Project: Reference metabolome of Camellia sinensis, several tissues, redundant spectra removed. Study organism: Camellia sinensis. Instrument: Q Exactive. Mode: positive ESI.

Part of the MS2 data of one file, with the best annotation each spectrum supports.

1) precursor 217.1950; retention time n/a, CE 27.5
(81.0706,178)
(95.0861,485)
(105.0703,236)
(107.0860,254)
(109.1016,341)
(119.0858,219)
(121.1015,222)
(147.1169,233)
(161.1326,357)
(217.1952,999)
Ion formula C16H25+; adduct and structure open. (p = 1.00).
Assigned peaks: 217.1952 C16H25+ (precursor) | 161.1326 C12H17+ (loss of C4H8) | 147.1169 C11H15+ (loss of C5H10) | 121.1015 C9H13+ (loss of C7H12) | 119.0858 C9H11+ (loss of C7H14) | 109.1016 C8H13+ | 107.0860 C8H11+ | 105.0703 C8H9+ | 95.0861 C7H11+ | 81.0706 C6H9+

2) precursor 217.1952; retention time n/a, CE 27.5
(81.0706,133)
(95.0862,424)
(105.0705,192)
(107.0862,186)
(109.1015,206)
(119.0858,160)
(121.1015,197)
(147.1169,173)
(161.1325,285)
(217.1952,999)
Ion formula C16H25+; adduct and structure open. (p = 1.00).
Assigned peaks: 217.1952 C16H25+ (precursor) | 161.1325 C12H17+ (loss of C4H8) | 147.1169 C11H15+ (loss of C5H10) | 121.1015 C9H13+ (loss of C7H12) | 119.0858 C9H11+ (loss of C7H14) | 109.1015 C8H13+ | 107.0862 C8H11+ | 105.0705 C8H9+ | 95.0862 C7H11+ | 81.0706 C6H9+

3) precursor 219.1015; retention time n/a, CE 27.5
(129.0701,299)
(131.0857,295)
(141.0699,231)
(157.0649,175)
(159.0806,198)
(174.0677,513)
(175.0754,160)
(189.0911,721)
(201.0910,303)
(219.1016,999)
Ion formula C13H15O3+; adduct and structure open. (p = 1.00).
Assigned peaks: 219.1016 C13H15O3+ (precursor) | 201.0910 C13H13O2+ (loss of H2O) | 189.0911 C12H13O2+ (loss of CH2O) | 175.0754 C11H11O2+ (loss of C2H4O) | 174.0677 C11H10O2+• | 159.0806 C11H11O+ (loss of C2H4O2) | 157.0649 C11H9O+ (loss of C2H6O2) | 141.0699 C11H9+ (loss of C2H6O3) | 131.0857 C10H11+ (loss of C3H4O3) | 129.0701 C10H9+ (loss of C3H6O3)

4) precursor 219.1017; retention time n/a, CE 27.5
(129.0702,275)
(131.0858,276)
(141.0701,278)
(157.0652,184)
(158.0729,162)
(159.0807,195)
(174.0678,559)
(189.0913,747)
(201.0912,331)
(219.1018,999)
Ion formula C13H15O3+; adduct and structure open. (p = 1.00).
Assigned peaks: 219.1018 C13H15O3+ (precursor) | 201.0912 C13H13O2+ (loss of H2O) | 189.0913 C12H13O2+ (loss of CH2O) | 174.0678 C11H10O2+• | 159.0807 C11H11O+ (loss of C2H4O2) | 158.0729 C11H10O+• | 157.0652 C11H9O+ (loss of C2H6O2) | 141.0701 C11H9+ (loss of C2H6O3) | 131.0858 C10H11+ (loss of C3H4O3) | 129.0702 C10H9+ (loss of C3H6O3)

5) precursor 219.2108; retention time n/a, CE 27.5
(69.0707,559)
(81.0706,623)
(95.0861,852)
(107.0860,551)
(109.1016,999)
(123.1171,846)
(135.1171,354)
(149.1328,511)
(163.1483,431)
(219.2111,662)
Ion formula C16H27+; adduct and structure open. (p = 0.99).
Assigned peaks: 219.2111 C16H27+ (precursor) | 163.1483 C12H19+ (loss of C4H8) | 149.1328 C11H17+ (loss of C5H10) | 135.1171 C10H15+ (loss of C6H12) | 123.1171 C9H15+ (loss of C7H12) | 109.1016 C8H13+ | 107.0860 C8H11+ | 95.0861 C7H11+ | 81.0706 C6H9+ | 69.0707 C5H9+

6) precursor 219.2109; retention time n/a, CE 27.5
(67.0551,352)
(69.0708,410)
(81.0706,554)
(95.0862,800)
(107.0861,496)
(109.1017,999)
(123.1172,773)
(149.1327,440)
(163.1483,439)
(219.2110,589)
Ion formula C16H27+; adduct and structure open. (p = 0.99).
Assigned peaks: 219.2110 C16H27+ (precursor) | 163.1483 C12H19+ (loss of C4H8) | 149.1327 C11H17+ (loss of C5H10) | 123.1172 C9H15+ (loss of C7H12) | 109.1017 C8H13+ | 107.0861 C8H11+ | 95.0862 C7H11+ | 81.0706 C6H9+ | 69.0708 C5H9+ | 67.0551 C5H7+

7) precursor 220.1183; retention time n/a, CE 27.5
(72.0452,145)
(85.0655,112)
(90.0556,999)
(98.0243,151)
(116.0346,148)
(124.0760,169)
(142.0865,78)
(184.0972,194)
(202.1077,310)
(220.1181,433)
pantothenic acid, C9H17NO5, [M+H]+, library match (level 2). SMILES CC(C)(CO)C(O)C(=O)NCCC(=O)O.
Assigned peaks: 220.1181 C9H18NO5+ (precursor) | 202.1077 C9H16NO4+ (loss of H2O) | 184.0972 C9H14NO3+ (loss of 2 H2O) | 142.0865 C7H12NO2+ (loss of C2H6O3) | 124.0760 C7H10NO+ (loss of C2H8O4) | 116.0346 C4H6NO3+ from *C(=O)NCCC(=O)O | 98.0243 C4H4NO2+ | 90.0556 C3H8NO2+ | 85.0655 C5H9O+ | 72.0452 C3H6NO+

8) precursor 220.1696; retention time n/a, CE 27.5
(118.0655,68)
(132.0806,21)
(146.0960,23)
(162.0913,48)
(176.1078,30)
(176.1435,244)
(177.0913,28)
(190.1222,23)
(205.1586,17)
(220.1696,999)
C14H22NO+; most likely C14H21NO as [M+H]+. No structure assigned. (p = 0.96).
Assigned peaks: 220.1696 C14H22NO+ (precursor) | 190.1222 C12H16NO+ (loss of C2H6) | 176.1435 C12H18N+ (loss of C2H4O) | 176.1078 C11H14NO+ (loss of C3H8) | 162.0913 C10H12NO+ (loss of C4H10) | 146.0960 C10H12N+ (loss of C4H10O) | 132.0806 C9H10N+ (loss of C5H12O) | 118.0655 C8H8N+
Ranked candidates for C14H21NO [M+H]+: 4-(4-butylphenyl)morpholine, CCCCc1ccc(N2CCOCC2)cc1, p=0.14 | 4-[4-(2-methylpropyl)phenyl]morpholine, CC(C)Cc1ccc(N2CCOCC2)cc1, p=0.05 | 4-[3-(2-methylpropyl)phenyl]morpholine, CC(C)Cc1cccc(N2CCOCC2)c1, p=0.04 | not listed, p=0.77

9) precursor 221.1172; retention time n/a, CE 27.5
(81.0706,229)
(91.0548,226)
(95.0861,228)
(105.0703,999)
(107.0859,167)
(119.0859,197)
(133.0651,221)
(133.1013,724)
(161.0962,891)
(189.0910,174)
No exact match. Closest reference: Methyl jasmonate, CCC=CCC1C(=O)CCC1CC(=O)OC ([M+H-H2O]+ 207.1380), shifted by +13.9793 (+O -H2). That gives C13H17O3+. The scaffold is a hypothesis.
Assigned peaks: 189.0910 C12H13O2+ (loss of CH4O) | 161.0962 C11H13O+ (loss of C2H4O2) | 133.1013 C10H13+ (loss of C3H4O3) | 133.0651 C9H9O+ (loss of C4H8O2) | 119.0859 C9H11+ | 107.0859 C8H11+ | 105.0703 C8H9+ | 91.0548 C7H7+ | 81.0706 C6H9+

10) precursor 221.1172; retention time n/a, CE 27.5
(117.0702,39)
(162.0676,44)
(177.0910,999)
Ion formula C13H17O3+; adduct and structure open. (p = 1.00).
Assigned peaks: 177.0910 C11H13O2+ (loss of C2H4O)

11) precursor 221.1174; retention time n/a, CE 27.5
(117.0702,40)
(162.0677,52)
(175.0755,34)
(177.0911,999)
Ion formula C13H17O3+; adduct and structure open. (p = 1.00).
Assigned peaks: 177.0911 C11H13O2+ (loss of C2H4O) | 117.0702 C9H9+

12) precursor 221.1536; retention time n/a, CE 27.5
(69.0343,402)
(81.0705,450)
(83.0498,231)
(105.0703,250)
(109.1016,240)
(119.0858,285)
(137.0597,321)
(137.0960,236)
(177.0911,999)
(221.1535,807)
Ion formula C14H21O2+; adduct and structure open. (p = 1.00).
Assigned peaks: 221.1535 C14H21O2+ (precursor) | 177.0911 C11H13O2+ (loss of C3H8) | 137.0960 C9H13O+ (loss of C5H8O) | 137.0597 C8H9O2+ (loss of C6H12) | 119.0858 C9H11+ | 109.1016 C8H13+ | 105.0703 C8H9+ | 83.0498 C5H7O+ | 81.0705 C6H9+ | 69.0343 C4H5O+

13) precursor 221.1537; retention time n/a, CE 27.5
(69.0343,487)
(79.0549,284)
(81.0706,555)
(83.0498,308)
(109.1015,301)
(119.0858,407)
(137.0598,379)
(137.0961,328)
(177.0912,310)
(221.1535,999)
Ion formula C14H21O2+; adduct and structure open. (p = 1.00).
Assigned peaks: 221.1535 C14H21O2+ (precursor) | 177.0912 C11H13O2+ (loss of C3H8) | 137.0961 C9H13O+ (loss of C5H8O) | 137.0598 C8H9O2+ (loss of C6H12) | 119.0858 C9H11+ | 109.1015 C8H13+ | 83.0498 C5H7O+ | 81.0706 C6H9+ | 79.0549 C6H7+ | 69.0343 C4H5O+

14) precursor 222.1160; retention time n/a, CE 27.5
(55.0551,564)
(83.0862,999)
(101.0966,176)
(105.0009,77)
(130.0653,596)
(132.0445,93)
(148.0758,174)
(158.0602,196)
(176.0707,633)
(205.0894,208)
Ion formula C9H20NO3S+; adduct and structure open. (p = 0.95).
Assigned peaks: 205.0894 C9H17O3S+ (loss of NH3) | 105.0009 C3H5O2S+ | 101.0966 C6H13O+ | 83.0862 C6H11+ | 55.0551 C4H7+

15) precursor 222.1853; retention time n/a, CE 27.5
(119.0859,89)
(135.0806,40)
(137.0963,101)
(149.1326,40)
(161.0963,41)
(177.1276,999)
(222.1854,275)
Ion formula C14H24NO+; adduct and structure open. (p = 0.99).
Assigned peaks: 222.1854 C14H24NO+ (precursor) | 177.1276 C12H17O+ (loss of C2H7N) | 149.1326 C11H17+ (loss of C3H7NO) | 137.0963 C9H13O+ (loss of C5H11N) | 135.0806 C9H11O+ (loss of C5H13N) | 119.0859 C9H11+

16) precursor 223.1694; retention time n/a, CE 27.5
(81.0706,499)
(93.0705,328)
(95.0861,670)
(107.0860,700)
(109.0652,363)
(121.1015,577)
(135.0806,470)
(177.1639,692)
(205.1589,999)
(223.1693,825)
C14H23O2+; most likely C14H22O2 as [M+H]+. No structure assigned. (p = 0.72).
Assigned peaks: 223.1693 C14H23O2+ (precursor) | 205.1589 C14H21O+ (loss of H2O) | 177.1639 C13H21+ (loss of CH2O2) | 135.0806 C9H11O+ (loss of C5H12O) | 121.1015 C9H13+ | 109.0652 C7H9O+ | 107.0860 C8H11+ | 95.0861 C7H11+ | 93.0705 C7H9+ | 81.0706 C6H9+

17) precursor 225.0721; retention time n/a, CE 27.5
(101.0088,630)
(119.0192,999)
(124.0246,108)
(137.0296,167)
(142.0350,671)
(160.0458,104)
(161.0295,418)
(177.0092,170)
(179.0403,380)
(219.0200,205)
Unassigned.

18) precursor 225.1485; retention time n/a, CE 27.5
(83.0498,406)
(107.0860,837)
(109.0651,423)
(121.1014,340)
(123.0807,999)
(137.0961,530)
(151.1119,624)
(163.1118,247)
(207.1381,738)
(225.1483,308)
C13H21O3+; most likely C13H20O3 as [M+H]+. No structure assigned. (p = 0.90).
Assigned peaks: 225.1483 C13H21O3+ (precursor) | 207.1381 C13H19O2+ (loss of H2O) | 163.1118 C11H15O+ (loss of C2H6O2) | 151.1119 C10H15O+ (loss of C3H6O2) | 137.0961 C9H13O+ (loss of C4H8O2) | 123.0807 C8H11O+ | 121.1014 C9H13+ | 109.0651 C7H9O+ | 107.0860 C8H11+ | 83.0498 C5H7O+

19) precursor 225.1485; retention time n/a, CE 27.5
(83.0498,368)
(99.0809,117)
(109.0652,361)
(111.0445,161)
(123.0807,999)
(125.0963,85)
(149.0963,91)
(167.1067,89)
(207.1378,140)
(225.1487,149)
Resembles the [M+H-H2O]+ spectrum of Dihydrojasmonic Acid (CCCCCC1C(=O)CCC1CC(=O)O, m/z 195.1380); the precursor differs by +CH2O. Ion formula C13H21O3+. The link is tentative.
Assigned peaks: 225.1487 C13H21O3+ (precursor) | 207.1378 C13H19O2+ (loss of H2O) | 149.0963 C10H13O+ (loss of C3H8O2) | 125.0963 C8H13O+ | 123.0807 C8H11O+ | 111.0445 C6H7O2+ | 109.0652 C7H9O+ | 99.0809 C6H11O+ | 83.0498 C5H7O+

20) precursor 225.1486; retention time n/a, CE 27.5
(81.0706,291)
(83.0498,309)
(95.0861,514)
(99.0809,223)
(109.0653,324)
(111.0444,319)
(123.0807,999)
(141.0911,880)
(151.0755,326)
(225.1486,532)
C13H21O3+; most likely C13H20O3 as [M+H]+. No structure assigned. (p = 0.72).
Assigned peaks: 225.1486 C13H21O3+ (precursor) | 151.0755 C9H11O2+ (loss of C4H10O) | 141.0911 C8H13O2+ (loss of C5H8O) | 123.0807 C8H11O+ | 111.0444 C6H7O2+ | 109.0653 C7H9O+ | 99.0809 C6H11O+ | 95.0861 C7H11+ | 83.0498 C5H7O+ | 81.0706 C6H9+
